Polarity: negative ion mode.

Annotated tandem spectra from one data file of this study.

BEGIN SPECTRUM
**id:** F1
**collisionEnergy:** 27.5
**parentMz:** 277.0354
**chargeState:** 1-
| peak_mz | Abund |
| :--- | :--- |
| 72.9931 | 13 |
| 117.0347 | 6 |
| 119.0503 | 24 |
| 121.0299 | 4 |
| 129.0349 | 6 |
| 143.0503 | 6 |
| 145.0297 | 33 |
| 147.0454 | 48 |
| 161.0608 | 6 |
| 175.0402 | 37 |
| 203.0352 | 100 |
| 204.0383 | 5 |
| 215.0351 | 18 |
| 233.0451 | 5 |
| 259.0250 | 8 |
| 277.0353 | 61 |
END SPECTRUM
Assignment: Likely formula C13H10O7 ([M-H]-, ion C13H9O7-).
Assigned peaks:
  72.9931 C2HO3-
  117.0347 C8H5O- loss of C5H4O6
  129.0349 C9H5O- loss of C4H4O6
  143.0503 C10H7O- loss of C3H2O6
  145.0297 C9H5O2- loss of C4H4O5
  147.0454 C9H7O2- loss of C4H2O5
  161.0608 C10H9O2- loss of C3O5
  175.0402 C10H7O3- loss of C3H2O4
  203.0352 C11H7O4- loss of C2H2O3
  215.0351 C12H7O4- loss of CH2O3
  233.0451 C12H9O5- loss of CO2
  259.0250 C13H7O6- loss of H2O
  277.0353 C13H9O7- precursor

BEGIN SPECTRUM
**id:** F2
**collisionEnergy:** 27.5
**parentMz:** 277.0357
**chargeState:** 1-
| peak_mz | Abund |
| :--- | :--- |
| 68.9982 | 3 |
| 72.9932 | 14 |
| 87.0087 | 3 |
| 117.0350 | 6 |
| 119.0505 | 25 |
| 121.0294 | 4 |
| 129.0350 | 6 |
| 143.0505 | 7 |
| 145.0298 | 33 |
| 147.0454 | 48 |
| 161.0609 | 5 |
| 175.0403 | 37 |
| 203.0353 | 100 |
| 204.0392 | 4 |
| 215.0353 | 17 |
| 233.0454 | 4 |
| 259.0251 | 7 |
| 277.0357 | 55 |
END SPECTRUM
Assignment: Likely formula C13H10O7 ([M-H]-, ion C13H9O7-).
Assigned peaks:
  72.9932 C2HO3-
  117.0350 C8H5O- loss of C5H4O6
  129.0350 C9H5O- loss of C4H4O6
  143.0505 C10H7O- loss of C3H2O6
  145.0298 C9H5O2- loss of C4H4O5
  147.0454 C9H7O2- loss of C4H2O5
  161.0609 C10H9O2- loss of C3O5
  175.0403 C10H7O3- loss of C3H2O4
  203.0353 C11H7O4- loss of C2H2O3
  215.0353 C12H7O4- loss of CH2O3
  259.0251 C13H7O6- loss of H2O
  277.0357 C13H9O7- precursor

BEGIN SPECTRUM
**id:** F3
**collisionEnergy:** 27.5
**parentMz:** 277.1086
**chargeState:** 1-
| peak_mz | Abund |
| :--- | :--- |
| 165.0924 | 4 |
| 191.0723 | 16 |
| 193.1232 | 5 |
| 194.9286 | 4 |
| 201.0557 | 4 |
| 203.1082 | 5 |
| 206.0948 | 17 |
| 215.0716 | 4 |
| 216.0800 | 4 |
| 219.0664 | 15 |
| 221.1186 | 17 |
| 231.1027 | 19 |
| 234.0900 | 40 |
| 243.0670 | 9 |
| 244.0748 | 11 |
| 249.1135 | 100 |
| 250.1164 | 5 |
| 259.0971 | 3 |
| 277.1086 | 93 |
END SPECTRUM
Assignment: The ion is C15H17O5-.
Assigned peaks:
  165.0924 C10H13O2- loss of C5H4O3
  191.0723 C11H11O3- loss of C4H6O2
  193.1232 C12H17O2- loss of C3O3
  203.1082 C13H15O2- loss of C2H2O3
  206.0948 C12H14O3-•
  215.0716 C13H11O3- loss of C2H6O2
  219.0664 C12H11O4- loss of C3H6O
  221.1186 C13H17O3- loss of C2O2
  231.1027 C14H15O3- loss of CH2O2
  234.0900 C13H14O4-•
  243.0670 C14H11O4- loss of CH6O
  244.0748 C14H12O4-•
  249.1135 C14H17O4- loss of CO
  277.1086 C15H17O5- precursor

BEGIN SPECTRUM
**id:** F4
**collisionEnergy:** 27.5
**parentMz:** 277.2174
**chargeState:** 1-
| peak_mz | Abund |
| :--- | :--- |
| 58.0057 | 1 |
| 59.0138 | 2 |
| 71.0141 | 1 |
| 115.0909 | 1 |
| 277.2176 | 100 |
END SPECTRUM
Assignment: Likely formula C18H30O2 ([M-H]-, ion C18H29O2-).
Assigned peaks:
  59.0138 C2H3O2-
  71.0141 C3H3O2-
  277.2176 C18H29O2- precursor

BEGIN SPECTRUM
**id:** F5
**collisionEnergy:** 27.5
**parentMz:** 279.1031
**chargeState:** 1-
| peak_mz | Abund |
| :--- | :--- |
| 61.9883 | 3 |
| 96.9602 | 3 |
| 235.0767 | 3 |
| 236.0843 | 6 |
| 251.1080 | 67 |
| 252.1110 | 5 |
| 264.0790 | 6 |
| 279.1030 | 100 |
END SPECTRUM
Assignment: The ion is C18H15O3-.
Assigned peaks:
  235.0767 C16H11O2- loss of C2H4O
  251.1080 C17H15O2- loss of CO
  279.1030 C18H15O3- precursor

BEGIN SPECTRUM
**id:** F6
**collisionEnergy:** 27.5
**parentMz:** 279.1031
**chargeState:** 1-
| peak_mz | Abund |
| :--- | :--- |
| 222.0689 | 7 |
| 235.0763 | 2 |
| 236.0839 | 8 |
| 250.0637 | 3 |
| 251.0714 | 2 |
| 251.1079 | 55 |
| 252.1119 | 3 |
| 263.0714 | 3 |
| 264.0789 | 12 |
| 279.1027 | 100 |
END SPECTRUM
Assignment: The ion is C18H15O3-.
Assigned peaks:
  222.0689 C15H10O2-•
  236.0839 C16H12O2-•
  251.1079 C17H15O2- loss of CO
  263.0714 C17H11O3- loss of CH4
  264.0789 C17H12O3-•
  279.1027 C18H15O3- precursor

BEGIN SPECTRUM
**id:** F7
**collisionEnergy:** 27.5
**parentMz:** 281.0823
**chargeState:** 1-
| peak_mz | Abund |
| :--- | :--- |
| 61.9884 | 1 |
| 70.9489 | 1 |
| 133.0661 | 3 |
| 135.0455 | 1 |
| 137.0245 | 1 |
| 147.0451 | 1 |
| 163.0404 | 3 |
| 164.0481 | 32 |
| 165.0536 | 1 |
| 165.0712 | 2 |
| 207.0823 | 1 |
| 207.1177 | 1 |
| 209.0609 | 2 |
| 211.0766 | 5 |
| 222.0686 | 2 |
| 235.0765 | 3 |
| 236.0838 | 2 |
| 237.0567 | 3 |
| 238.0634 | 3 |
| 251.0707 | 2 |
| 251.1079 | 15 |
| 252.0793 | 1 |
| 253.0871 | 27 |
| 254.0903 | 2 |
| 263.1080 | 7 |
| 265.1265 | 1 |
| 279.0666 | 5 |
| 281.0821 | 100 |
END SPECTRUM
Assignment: The ion is C17H13O4-.
Assigned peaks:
  133.0661 C9H9O- loss of C8H4O3
  135.0455 C8H7O2- loss of C9H6O2
  163.0404 C9H7O3- loss of C8H6O
  164.0481 C9H8O3-•
  165.0712 C13H9- loss of C4H4O4
  209.0609 C14H9O2- loss of C3H4O2
  211.0766 C14H11O2- loss of C3H2O2
  235.0765 C16H11O2- loss of CH2O2
  237.0567 C15H9O3- loss of C2H4O
  238.0634 C15H10O3-•
  251.0707 C16H11O3- loss of CH2O
  253.0871 C16H13O3- loss of CO
  281.0821 C17H13O4- precursor

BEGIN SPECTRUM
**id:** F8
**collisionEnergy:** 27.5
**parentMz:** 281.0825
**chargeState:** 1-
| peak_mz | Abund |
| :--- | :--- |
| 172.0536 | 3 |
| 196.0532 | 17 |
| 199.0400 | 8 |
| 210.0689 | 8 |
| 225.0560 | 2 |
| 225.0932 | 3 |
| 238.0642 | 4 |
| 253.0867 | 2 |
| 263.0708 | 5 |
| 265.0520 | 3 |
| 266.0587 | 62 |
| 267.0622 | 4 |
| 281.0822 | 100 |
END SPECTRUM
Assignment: The ion is C17H13O4-.
Assigned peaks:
  196.0532 C13H8O2-•
  199.0400 C12H7O3- loss of C5H6O
  210.0689 C14H10O2-•
  225.0932 C15H13O2- loss of C2O2
  263.0708 C17H11O3- loss of H2O
  265.0520 C16H9O4- loss of CH4
  266.0587 C16H10O4-•
  281.0822 C17H13O4- precursor

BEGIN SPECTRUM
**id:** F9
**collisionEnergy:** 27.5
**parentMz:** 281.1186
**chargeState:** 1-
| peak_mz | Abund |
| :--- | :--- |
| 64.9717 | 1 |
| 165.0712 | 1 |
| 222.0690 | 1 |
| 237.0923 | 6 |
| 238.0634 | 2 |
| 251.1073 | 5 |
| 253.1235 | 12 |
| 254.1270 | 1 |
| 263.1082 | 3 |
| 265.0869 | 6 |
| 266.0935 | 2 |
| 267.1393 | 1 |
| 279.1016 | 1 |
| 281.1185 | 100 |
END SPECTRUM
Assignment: The ion is C18H17O3-.
Assigned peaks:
  165.0712 C13H9- loss of C5H8O3
  237.0923 C16H13O2- loss of C2H4O
  238.0634 C15H10O3-•
  251.1073 C17H15O2- loss of CH2O
  253.1235 C17H17O2- loss of CO
  263.1082 C18H15O2- loss of H2O
  265.0869 C17H13O3- loss of CH4
  281.1185 C18H17O3- precursor

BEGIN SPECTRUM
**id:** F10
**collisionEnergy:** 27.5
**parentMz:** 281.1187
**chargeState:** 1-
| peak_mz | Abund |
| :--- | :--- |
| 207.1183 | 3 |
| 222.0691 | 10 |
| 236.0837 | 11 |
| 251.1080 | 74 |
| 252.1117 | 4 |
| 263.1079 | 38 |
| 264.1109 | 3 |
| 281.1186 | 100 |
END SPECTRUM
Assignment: The ion is C18H17O3-.
Assigned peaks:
  207.1183 C16H15- loss of C2H2O3
  222.0691 C15H10O2-•
  236.0837 C16H12O2-•
  251.1080 C17H15O2- loss of CH2O
  263.1079 C18H15O2- loss of H2O
  281.1186 C18H17O3- precursor

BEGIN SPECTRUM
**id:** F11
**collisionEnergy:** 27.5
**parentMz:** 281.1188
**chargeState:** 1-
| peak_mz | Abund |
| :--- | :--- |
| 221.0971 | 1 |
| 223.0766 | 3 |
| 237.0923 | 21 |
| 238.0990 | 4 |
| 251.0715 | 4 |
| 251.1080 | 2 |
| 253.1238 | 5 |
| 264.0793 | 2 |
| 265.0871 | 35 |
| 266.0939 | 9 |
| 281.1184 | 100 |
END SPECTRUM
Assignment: The ion is C18H17O3-.
Assigned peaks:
  223.0766 C15H11O2- loss of C3H6O
  237.0923 C16H13O2- loss of C2H4O
  251.0715 C16H11O3- loss of C2H6
  251.1080 C17H15O2- loss of CH2O
  253.1238 C17H17O2- loss of CO
  265.0871 C17H13O3- loss of CH4
  281.1184 C18H17O3- precursor

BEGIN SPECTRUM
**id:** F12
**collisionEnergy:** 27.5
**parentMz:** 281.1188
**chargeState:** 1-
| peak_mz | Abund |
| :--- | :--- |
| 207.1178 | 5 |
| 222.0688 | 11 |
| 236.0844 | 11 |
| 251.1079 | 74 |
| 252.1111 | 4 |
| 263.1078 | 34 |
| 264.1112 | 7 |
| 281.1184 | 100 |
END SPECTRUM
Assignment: The ion is C18H17O3-.
Assigned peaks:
  207.1178 C16H15- loss of C2H2O3
  222.0688 C15H10O2-•
  236.0844 C16H12O2-•
  251.1079 C17H15O2- loss of CH2O
  263.1078 C18H15O2- loss of H2O
  281.1184 C18H17O3- precursor

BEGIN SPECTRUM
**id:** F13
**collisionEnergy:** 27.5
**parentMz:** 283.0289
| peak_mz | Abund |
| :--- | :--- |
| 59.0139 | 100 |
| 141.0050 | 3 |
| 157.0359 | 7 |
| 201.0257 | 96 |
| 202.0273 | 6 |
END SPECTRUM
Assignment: Unknown.

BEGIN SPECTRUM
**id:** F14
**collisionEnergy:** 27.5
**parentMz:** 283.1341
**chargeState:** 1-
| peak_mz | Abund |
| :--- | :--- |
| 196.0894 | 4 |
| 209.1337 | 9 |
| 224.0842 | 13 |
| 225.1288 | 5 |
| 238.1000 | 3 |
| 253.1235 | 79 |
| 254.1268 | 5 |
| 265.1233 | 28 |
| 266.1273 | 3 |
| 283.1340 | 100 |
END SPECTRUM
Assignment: The ion is C18H19O3-.
Assigned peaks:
  209.1337 C16H17- loss of C2H2O3
  224.0842 C15H12O2-•
  225.1288 C16H17O- loss of C2H2O2
  253.1235 C17H17O2- loss of CH2O
  265.1233 C18H17O2- loss of H2O
  283.1340 C18H19O3- precursor

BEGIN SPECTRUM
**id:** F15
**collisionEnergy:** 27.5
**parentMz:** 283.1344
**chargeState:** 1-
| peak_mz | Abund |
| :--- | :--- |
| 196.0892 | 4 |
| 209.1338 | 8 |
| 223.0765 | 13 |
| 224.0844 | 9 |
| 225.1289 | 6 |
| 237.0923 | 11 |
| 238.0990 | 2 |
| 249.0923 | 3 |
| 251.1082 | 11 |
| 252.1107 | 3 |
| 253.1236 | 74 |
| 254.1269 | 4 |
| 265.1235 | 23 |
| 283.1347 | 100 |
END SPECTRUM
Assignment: The ion is C18H19O3-.
Assigned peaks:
  209.1338 C16H17- loss of C2H2O3
  223.0765 C15H11O2- loss of C3H8O
  224.0844 C15H12O2-•
  225.1289 C16H17O- loss of C2H2O2
  237.0923 C16H13O2- loss of C2H6O
  251.1082 C17H15O2- loss of CH4O
  253.1236 C17H17O2- loss of CH2O
  265.1235 C18H17O2- loss of H2O
  283.1347 C18H19O3- precursor

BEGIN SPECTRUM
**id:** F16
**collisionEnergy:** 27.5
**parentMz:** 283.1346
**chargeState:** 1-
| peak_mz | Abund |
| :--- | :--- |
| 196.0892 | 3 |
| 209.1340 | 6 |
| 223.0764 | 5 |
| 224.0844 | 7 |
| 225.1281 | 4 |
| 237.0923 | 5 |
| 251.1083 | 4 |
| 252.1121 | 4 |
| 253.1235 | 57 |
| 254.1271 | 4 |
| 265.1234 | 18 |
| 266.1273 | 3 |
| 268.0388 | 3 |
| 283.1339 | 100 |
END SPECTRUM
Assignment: The ion is C18H19O3-.
Assigned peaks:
  209.1340 C16H17- loss of C2H2O3
  223.0764 C15H11O2- loss of C3H8O
  224.0844 C15H12O2-•
  225.1281 C16H17O- loss of C2H2O2
  237.0923 C16H13O2- loss of C2H6O
  251.1083 C17H15O2- loss of CH4O
  253.1235 C17H17O2- loss of CH2O
  265.1234 C18H17O2- loss of H2O
  283.1339 C18H19O3- precursor

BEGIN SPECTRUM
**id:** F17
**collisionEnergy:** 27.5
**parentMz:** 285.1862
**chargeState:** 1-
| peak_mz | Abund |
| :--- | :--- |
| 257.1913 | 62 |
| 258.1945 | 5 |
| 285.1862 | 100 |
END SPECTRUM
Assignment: Likely formula C19H26O2 ([M-H]-, ion C19H25O2-).
Assigned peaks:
  257.1913 C18H25O- loss of CO
  285.1862 C19H25O2- precursor

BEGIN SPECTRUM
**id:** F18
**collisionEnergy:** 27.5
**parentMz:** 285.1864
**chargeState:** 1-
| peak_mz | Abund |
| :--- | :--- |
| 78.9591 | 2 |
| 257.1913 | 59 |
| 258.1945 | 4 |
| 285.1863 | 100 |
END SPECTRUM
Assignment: Likely formula C19H26O2 ([M-H]-, ion C19H25O2-).
Assigned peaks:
  257.1913 C18H25O- loss of CO
  285.1863 C19H25O2- precursor

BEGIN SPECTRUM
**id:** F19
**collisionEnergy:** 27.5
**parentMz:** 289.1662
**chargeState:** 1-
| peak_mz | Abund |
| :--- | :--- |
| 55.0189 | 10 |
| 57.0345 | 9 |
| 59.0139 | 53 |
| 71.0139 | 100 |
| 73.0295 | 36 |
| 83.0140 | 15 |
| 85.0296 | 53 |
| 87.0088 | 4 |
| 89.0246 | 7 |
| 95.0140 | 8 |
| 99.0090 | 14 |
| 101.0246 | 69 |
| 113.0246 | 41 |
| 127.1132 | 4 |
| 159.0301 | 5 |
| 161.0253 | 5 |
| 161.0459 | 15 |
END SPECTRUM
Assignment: Likely formula C14H26O6 ([M-H]-, ion C14H25O6-).
Assigned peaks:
  55.0189 C3H3O-
  57.0345 C3H5O-
  59.0139 C2H3O2-
  71.0139 C3H3O2-
  73.0295 C3H5O2-
  83.0140 C4H3O2-
  85.0296 C4H5O2-
  87.0088 C3H3O3-
  89.0246 C3H5O3-
  95.0140 C5H3O2- loss of C9H22O4
  99.0090 C4H3O3- loss of C10H22O3
  101.0246 C4H5O3- loss of C10H20O3
  113.0246 C5H5O3- loss of C9H20O3
  127.1132 C8H15O- loss of C6H10O5
  159.0301 C6H7O5- loss of C8H18O
  161.0459 C6H9O5- loss of C8H16O

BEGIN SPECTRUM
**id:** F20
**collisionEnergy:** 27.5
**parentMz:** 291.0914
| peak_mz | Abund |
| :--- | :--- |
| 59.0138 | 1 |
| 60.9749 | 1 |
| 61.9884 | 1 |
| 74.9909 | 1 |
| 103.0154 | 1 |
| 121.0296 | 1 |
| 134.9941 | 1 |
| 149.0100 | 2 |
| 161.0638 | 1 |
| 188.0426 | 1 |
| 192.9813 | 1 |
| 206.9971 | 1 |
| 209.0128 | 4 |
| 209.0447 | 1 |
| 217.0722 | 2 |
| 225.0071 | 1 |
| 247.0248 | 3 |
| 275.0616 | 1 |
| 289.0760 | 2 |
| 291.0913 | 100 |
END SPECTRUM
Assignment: Unknown.
